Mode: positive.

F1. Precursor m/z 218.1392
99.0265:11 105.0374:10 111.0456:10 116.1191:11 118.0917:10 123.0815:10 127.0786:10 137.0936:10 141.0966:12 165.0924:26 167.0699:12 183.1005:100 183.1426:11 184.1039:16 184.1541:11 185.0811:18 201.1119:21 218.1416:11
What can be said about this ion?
Assigned ions: 201.1119 C10H17O4+, 183.1005 C10H15O3+. The ion is C10H20NO4+. Observed at 63 s.

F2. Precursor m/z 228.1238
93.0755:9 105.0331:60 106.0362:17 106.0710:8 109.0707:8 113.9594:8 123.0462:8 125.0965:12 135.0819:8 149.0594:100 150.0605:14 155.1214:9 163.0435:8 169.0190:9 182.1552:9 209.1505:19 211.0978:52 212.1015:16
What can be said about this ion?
Fragments: 211.0978 C11H15O4+, 149.0594 C9H9O2+, 125.0965 C8H13O+, 105.0331 C7H5O+. The ion is C11H18NO4+. Observed at 65 s.

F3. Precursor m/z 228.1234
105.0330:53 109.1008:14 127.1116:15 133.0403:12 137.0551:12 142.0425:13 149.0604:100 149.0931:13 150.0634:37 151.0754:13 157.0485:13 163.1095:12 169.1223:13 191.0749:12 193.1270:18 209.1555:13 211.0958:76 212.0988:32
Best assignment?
Peaks explained: 211.0958 C11H15O4+, 149.0604 C9H9O2+, 105.0330 C7H5O+. The ion is C11H18NO4+. Observed at 94 s.

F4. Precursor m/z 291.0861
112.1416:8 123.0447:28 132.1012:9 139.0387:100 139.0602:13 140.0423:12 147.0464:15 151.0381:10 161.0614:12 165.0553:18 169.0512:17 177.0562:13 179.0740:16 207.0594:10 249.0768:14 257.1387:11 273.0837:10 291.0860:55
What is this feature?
Fragment formulas: 249.0768 C13H13O5+, 165.0553 C9H9O3+, 151.0381 C8H7O3+, 139.0387 C7H7O3+, 123.0447 C7H7O2+. The ion is C15H15O6+. Observed at 124 s.
Ranked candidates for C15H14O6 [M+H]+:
epicatechin, Oc1cc(O)c2c(c1)OC(c1ccc(O)c(O)c1)C(O)C2: 24%
something else: 76%

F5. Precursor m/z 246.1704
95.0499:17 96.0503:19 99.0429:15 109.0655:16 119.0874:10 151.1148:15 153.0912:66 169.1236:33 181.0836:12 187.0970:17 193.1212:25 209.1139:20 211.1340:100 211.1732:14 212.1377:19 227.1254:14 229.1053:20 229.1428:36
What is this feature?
Assigned ions: 229.1428 C12H21O4+, 211.1340 C12H19O3+, 193.1212 C12H17O2+, 187.0970 C9H15O4+, 153.0912 C9H13O2+, 95.0499 C6H7O+. The ion is C12H24NO4+. Observed at 134 s.

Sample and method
Organism: Homo sapiens
MS platform: maXis
Preparation in this study: Swabs of body sites and surfboard extracted; C18 reversed-phase LC-MS in positive mode on a maXis QTOF.
Study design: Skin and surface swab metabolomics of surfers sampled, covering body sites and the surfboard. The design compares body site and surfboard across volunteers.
Sample: material: skin swab: Eye; method: C18 reversed phase, positive mode, maXis
Dataset: Surferbiome Ireland
MassIVE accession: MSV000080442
